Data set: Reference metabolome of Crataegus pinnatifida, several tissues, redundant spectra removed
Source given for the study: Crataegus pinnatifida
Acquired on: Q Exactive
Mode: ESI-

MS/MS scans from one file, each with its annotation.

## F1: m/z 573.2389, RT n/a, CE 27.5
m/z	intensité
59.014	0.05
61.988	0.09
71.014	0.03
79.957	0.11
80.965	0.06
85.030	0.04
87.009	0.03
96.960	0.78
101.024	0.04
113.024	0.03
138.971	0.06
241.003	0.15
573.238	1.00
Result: Ion formula C27H41O11S-; adduct and structure open. (p = 0.99).
Peaks: 59.014 = C2H3O2-; 71.014 = C3H3O2-; 80.965 = HO3S-; 85.030 = C4H5O2-; 96.960 = HO4S-; 101.024 = C4H5O3-; 138.971 = C2H3O5S-; 241.003 = C6H9O8S-; 573.238 = C27H41O11S- (precursor)

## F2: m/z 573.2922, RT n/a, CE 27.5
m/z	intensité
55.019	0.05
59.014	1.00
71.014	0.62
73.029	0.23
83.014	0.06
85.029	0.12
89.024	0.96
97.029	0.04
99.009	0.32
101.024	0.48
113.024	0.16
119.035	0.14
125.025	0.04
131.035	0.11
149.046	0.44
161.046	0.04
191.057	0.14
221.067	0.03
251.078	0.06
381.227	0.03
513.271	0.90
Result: Ion formula C28H45O12-; adduct and structure open. (p = 0.98).
Peaks: 55.019 = C3H3O-; 59.014 = C2H3O2-; 71.014 = C3H3O2-; 73.029 = C3H5O2-; 83.014 = C4H3O2-; 85.029 = C4H5O2-; 89.024 = C3H5O3-; 99.009 = C4H3O3-; 101.024 = C4H5O3-; 113.024 = C5H5O3-; 119.035 = C4H7O4-; 125.025 = C6H5O3-; 131.035 = C5H7O4-; 149.046 = C5H9O5-; 161.046 = C6H9O5-; 191.057 = C7H11O6-; 251.078 = C9H15O8-; 513.271 = C26H41O10- (C2H4O2 lost)

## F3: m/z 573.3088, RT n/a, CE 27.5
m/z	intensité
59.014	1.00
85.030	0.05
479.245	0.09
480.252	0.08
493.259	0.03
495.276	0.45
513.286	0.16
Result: No annotation.

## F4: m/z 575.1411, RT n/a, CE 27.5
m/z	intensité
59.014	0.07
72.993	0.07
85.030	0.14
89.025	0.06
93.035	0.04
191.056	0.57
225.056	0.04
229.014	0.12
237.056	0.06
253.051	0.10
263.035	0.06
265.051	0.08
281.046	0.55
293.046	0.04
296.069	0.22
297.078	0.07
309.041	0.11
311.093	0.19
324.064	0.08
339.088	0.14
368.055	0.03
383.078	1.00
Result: Ion formula C27H27O14-; adduct and structure open. (p = 1.00).
Peaks: 59.014 = C2H3O2-; 72.993 = C2HO3-; 85.030 = C4H5O2-; 89.025 = C3H5O3-; 93.035 = C6H5O-; 191.056 = C7H11O6-; 225.056 = C14H9O3-; 237.056 = C15H9O3-; 253.051 = C15H9O4-; 265.051 = C16H9O4-; 281.046 = C16H9O5-; 296.069 = C17H12O5-•; 297.078 = C17H13O5-; 309.041 = C17H9O6-; 311.093 = C18H15O5-; 339.088 = C19H15O6-; 383.078 = C20H15O8-

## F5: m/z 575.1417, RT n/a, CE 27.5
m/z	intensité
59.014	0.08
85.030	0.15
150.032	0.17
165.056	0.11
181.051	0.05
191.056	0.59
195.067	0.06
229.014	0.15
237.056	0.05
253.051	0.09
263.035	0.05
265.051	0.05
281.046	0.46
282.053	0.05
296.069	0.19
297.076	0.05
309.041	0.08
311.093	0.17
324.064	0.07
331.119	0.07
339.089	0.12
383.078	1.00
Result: Ion formula C27H27O14-; adduct and structure open. (p = 1.00).
Peaks: 59.014 = C2H3O2-; 85.030 = C4H5O2-; 150.032 = C8H6O3-•; 165.056 = C9H9O3-; 181.051 = C9H9O4-; 191.056 = C7H11O6-; 195.067 = C10H11O4-; 237.056 = C15H9O3-; 253.051 = C15H9O4-; 265.051 = C16H9O4-; 281.046 = C16H9O5-; 296.069 = C17H12O5-•; 297.076 = C17H13O5-; 309.041 = C17H9O6-; 311.093 = C18H15O5-; 331.119 = C18H19O6-; 339.089 = C19H15O6-; 383.078 = C20H15O8-

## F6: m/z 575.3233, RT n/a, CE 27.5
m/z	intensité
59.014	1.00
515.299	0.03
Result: Ion formula C32H47O9-; adduct and structure open. (p = 0.99).
Peaks: 59.014 = C2H3O2-
Possible structures for C32H48O9 [M-H]- (probability): Oleandrin, COC1CC(OC2CCC3(C)C(CCC4C3CCC3(C)C(C5=CC(=O)OC5)C(OC(C)=O)CC43O)C2)OC(C)C1O: 22%; something else: 78%

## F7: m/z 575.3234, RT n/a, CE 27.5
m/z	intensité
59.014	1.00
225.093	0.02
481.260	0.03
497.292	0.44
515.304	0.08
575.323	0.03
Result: Putatively Oleandrin (C32H48O9, [M-H]-): COC1CC(OC2CCC3(C)C(CCC4C3CCC3(C)C(C5=CC(=O)OC5)C(OC(C)=O)CC43O)C2)OC(C)C1O.
Peaks: 59.014 = C2H3O2- acetate or sugar cross-ring ion; 225.093 = C15H13O2-; 481.260 = C29H37O6- (C3H10O3 lost); 497.292 = C30H41O6- (C2H6O3 lost); 575.323 = C32H47O9- (precursor)

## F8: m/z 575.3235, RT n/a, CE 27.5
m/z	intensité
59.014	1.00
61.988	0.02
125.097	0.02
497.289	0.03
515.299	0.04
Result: Ion formula C32H47O9-; adduct and structure open. (p = 0.99).
Peaks: 59.014 = C2H3O2-
Possible structures for C32H48O9 [M-H]- (probability): Oleandrin, COC1CC(OC2CCC3(C)C(CCC4C3CCC3(C)C(C5=CC(=O)OC5)C(OC(C)=O)CC43O)C2)OC(C)C1O: 22%; something else: 78%

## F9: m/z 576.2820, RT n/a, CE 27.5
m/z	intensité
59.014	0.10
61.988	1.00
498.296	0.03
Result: Not annotated.

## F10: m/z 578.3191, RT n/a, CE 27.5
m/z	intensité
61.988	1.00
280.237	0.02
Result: Unassigned.

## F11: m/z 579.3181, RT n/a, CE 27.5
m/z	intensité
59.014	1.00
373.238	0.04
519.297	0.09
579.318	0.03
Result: Ion formula C31H47O10-; adduct and structure open. (p = 0.92).
Peaks: 59.014 = C2H3O2-; 519.297 = C29H43O8- (C2H4O2 lost); 579.318 = C31H47O10- (precursor)

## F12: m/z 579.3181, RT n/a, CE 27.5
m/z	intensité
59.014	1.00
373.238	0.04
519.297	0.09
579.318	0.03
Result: Ion formula C31H47O10-; adduct and structure open. (p = 0.92).
Peaks: 59.014 = C2H3O2-; 519.297 = C29H43O8- (C2H4O2 lost); 579.318 = C31H47O10- (precursor)

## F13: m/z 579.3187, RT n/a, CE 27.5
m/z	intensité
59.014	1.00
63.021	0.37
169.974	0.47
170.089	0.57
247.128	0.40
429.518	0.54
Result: No annotation.

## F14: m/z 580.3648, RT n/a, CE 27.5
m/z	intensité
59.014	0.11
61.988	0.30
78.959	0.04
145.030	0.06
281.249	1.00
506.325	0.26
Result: Ion formula C28H55NO9P-; adduct and structure open. (p = 1.00).
Peaks: 59.014 = C2H3O2-; 78.959 = O3P-; 145.030 = C9H5O2-; 281.249 = C18H33O2-; 506.325 = C25H49NO7P- (C3H6O2 lost)

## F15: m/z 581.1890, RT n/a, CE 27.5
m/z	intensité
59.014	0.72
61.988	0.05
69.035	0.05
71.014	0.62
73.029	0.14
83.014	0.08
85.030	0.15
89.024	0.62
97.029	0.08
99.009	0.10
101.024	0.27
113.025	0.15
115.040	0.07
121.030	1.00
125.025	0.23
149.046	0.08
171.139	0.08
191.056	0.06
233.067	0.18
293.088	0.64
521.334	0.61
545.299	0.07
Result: Ion formula C27H33O14-; adduct and structure open. (p = 0.97).
Peaks: 59.014 = C2H3O2-; 69.035 = C4H5O-; 71.014 = C3H3O2-; 73.029 = C3H5O2-; 83.014 = C4H3O2-; 85.030 = C4H5O2-; 89.024 = C3H5O3-; 97.029 = C5H5O2-; 99.009 = C4H3O3-; 101.024 = C4H5O3-; 113.025 = C5H5O3-; 115.040 = C5H7O3-; 121.030 = C7H5O2-; 125.025 = C6H5O3-; 149.046 = C5H9O5-; 171.139 = C10H19O2-; 191.056 = C7H11O6-; 233.067 = C9H13O7-; 293.088 = C11H17O9-

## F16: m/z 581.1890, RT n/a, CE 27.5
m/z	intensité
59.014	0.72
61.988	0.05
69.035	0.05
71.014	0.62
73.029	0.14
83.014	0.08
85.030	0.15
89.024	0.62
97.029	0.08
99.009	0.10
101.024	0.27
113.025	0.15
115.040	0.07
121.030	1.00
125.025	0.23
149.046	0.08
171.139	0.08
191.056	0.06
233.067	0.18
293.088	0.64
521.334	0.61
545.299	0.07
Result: Ion formula C27H33O14-; adduct and structure open. (p = 0.97).
Peaks: 59.014 = C2H3O2-; 69.035 = C4H5O-; 71.014 = C3H3O2-; 73.029 = C3H5O2-; 83.014 = C4H3O2-; 85.030 = C4H5O2-; 89.024 = C3H5O3-; 97.029 = C5H5O2-; 99.009 = C4H3O3-; 101.024 = C4H5O3-; 113.025 = C5H5O3-; 115.040 = C5H7O3-; 121.030 = C7H5O2-; 125.025 = C6H5O3-; 149.046 = C5H9O5-; 171.139 = C10H19O2-; 191.056 = C7H11O6-; 233.067 = C9H13O7-; 293.088 = C11H17O9-

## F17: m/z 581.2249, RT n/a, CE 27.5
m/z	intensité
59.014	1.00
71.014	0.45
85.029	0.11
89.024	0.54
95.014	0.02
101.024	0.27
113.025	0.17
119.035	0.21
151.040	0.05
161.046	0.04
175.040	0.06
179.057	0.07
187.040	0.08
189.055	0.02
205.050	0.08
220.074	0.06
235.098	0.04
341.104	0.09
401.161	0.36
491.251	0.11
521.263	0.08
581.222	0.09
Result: Ion C28H37O13-, likely [M-H]- of C28H38O13; structure open. (p = 0.99).
Peaks: 59.014 = C2H3O2-; 71.014 = C3H3O2-; 85.029 = C4H5O2-; 89.024 = C3H5O3-; 101.024 = C4H5O3-; 113.025 = C5H5O3-; 119.035 = C4H7O4-; 151.040 = C8H7O3-; 161.046 = C6H9O5-; 175.040 = C10H7O3-; 179.057 = C6H11O6-; 187.040 = C11H7O3-; 205.050 = C11H9O4-; 235.098 = C13H15O4-; 341.104 = C19H17O6-; 401.161 = C22H25O7-; 581.222 = C28H37O13- (precursor)
Possible structures for C28H38O13 [M-H]- (probability): Lyoniresinol 9'-glucoside, COc1cc(C2c3c(cc(OC)c(O)c3OC)CC(CO)C2COC2OC(CO)C(O)C(O)C2O)cc(OC)c1O: 8%; Lyoniresinol 9-glucoside, COc1cc(C2c3c(cc(OC)c(O)c3OC)CC(COC3OC(CO)C(O)C(O)C3O)C2CO)cc(OC)c1O: 3%; COc1cc(CC2COC(c3cc(OC)c(O)c(OC)c3)C2COC2OC(CO)C(O)C(O)C2O)cc(OC)c1O: 3%; something else: 86%

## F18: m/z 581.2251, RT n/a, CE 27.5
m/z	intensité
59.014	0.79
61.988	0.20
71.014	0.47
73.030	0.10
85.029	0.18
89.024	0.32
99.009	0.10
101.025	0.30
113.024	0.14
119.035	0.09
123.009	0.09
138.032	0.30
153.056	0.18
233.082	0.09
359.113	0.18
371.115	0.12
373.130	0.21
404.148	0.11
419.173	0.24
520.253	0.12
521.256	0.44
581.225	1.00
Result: Ion formula C28H37O13-; adduct and structure open. (p = 1.00).
Peaks: 59.014 = C2H3O2-; 71.014 = C3H3O2-; 73.030 = C3H5O2-; 85.029 = C4H5O2-; 89.024 = C3H5O3-; 99.009 = C4H3O3-; 101.025 = C4H5O3-; 113.024 = C5H5O3-; 119.035 = C4H7O4-; 138.032 = C7H6O3-•; 153.056 = C8H9O3-; 233.082 = C13H13O4-; 373.130 = C20H21O7-; 404.148 = C21H24O8-•; 419.173 = C22H27O8-; 581.225 = C28H37O13- (precursor)

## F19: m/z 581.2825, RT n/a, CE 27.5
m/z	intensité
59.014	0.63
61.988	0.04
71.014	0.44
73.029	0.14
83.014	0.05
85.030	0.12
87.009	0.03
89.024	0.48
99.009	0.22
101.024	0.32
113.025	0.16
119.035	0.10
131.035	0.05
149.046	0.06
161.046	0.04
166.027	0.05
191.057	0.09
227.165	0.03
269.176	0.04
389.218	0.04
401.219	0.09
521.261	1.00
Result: Ion C26H45O14-, likely [M+CH3COO]- of C24H42O12; structure open. (p = 0.94).
Peaks: 59.014 = C2H3O2-; 71.014 = C3H3O2-; 73.029 = C3H5O2-; 83.014 = C4H3O2-; 85.030 = C4H5O2-; 89.024 = C3H5O3-; 99.009 = C4H3O3-; 101.024 = C4H5O3-; 113.025 = C5H5O3-; 119.035 = C4H7O4-; 131.035 = C5H7O4-; 149.046 = C5H9O5-; 191.057 = C7H11O6-; 389.218 = C19H33O8-; 401.219 = C20H33O8-; 521.261 = C24H41O12- (C2H4O2 lost)

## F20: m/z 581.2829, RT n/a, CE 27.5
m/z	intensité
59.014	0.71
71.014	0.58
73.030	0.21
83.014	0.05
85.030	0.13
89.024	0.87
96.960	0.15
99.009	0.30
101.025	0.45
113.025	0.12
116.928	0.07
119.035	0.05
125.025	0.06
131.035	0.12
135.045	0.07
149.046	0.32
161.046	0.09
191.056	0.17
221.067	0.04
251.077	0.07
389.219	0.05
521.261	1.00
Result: Ion C26H45O14-, likely [M+CH3COO]- of C24H42O12; structure open. (p = 0.94).
Peaks: 59.014 = C2H3O2-; 71.014 = C3H3O2-; 73.030 = C3H5O2-; 83.014 = C4H3O2-; 85.030 = C4H5O2-; 89.024 = C3H5O3-; 99.009 = C4H3O3-; 101.025 = C4H5O3-; 113.025 = C5H5O3-; 119.035 = C4H7O4-; 125.025 = C6H5O3-; 131.035 = C5H7O4-; 135.045 = C8H7O2-; 149.046 = C5H9O5-; 161.046 = C6H9O5-; 191.056 = C7H11O6-; 221.067 = C8H13O7-; 251.077 = C9H15O8-; 389.219 = C19H33O8-; 521.261 = C24H41O12- (C2H4O2 lost)

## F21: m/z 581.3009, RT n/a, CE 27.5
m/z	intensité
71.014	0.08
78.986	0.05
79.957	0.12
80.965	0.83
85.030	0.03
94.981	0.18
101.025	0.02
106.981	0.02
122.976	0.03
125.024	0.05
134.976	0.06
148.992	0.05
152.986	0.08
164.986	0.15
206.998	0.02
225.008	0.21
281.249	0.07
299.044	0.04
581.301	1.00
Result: Ion C27H49O11S-, likely [M-H]- of C27H50O11S; structure open. (p = 0.99).
Peaks: 71.014 = C3H3O2-; 78.986 = CH3O2S-; 80.965 = HO3S-; 94.981 = CH3O3S-; 125.024 = C6H5O3-; 134.976 = C3H3O4S-; 148.992 = C4H5O4S-; 152.986 = C3H5O5S-; 164.986 = C4H5O5S-; 225.008 = C6H9O7S-; 281.249 = C18H33O2-; 299.044 = C9H15O9S-; 581.301 = C27H49O11S- (precursor)

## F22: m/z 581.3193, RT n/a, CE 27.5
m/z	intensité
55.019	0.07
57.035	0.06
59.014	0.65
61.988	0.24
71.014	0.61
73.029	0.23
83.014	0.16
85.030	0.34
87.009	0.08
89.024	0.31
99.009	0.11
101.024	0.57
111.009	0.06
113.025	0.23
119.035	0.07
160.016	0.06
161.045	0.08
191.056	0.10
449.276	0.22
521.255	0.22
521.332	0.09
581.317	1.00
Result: Ion formula C27H49O13-; adduct and structure open. (p = 0.93).
Peaks: 55.019 = C3H3O-; 57.035 = C3H5O-; 59.014 = C2H3O2-; 71.014 = C3H3O2-; 73.029 = C3H5O2-; 83.014 = C4H3O2-; 85.030 = C4H5O2-; 87.009 = C3H3O3-; 89.024 = C3H5O3-; 99.009 = C4H3O3-; 101.024 = C4H5O3-; 111.009 = C5H3O3-; 113.025 = C5H5O3-; 119.035 = C4H7O4-; 161.045 = C6H9O5-; 191.056 = C7H11O6-; 449.276 = C22H41O9-; 581.317 = C27H49O13- (precursor)

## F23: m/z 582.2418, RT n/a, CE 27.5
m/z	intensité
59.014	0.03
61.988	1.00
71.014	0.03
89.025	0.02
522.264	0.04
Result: No annotation.

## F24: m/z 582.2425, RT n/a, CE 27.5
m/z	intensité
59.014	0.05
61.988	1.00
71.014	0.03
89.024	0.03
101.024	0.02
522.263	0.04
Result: No confident match or formula.

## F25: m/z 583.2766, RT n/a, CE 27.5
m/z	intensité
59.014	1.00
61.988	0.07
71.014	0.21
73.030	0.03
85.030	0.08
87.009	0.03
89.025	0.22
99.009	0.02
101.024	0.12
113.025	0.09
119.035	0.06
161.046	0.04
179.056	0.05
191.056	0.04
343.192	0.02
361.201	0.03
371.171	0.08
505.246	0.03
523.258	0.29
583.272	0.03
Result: Ion formula C29H43O12-; adduct and structure open. (p = 0.94).
Peaks: 59.014 = C2H3O2-; 71.014 = C3H3O2-; 85.030 = C4H5O2-; 89.025 = C3H5O3-; 101.024 = C4H5O3-; 113.025 = C5H5O3-; 119.035 = C4H7O4-; 179.056 = C6H11O6-; 371.171 = C18H27O8-; 583.272 = C29H43O12- (precursor)
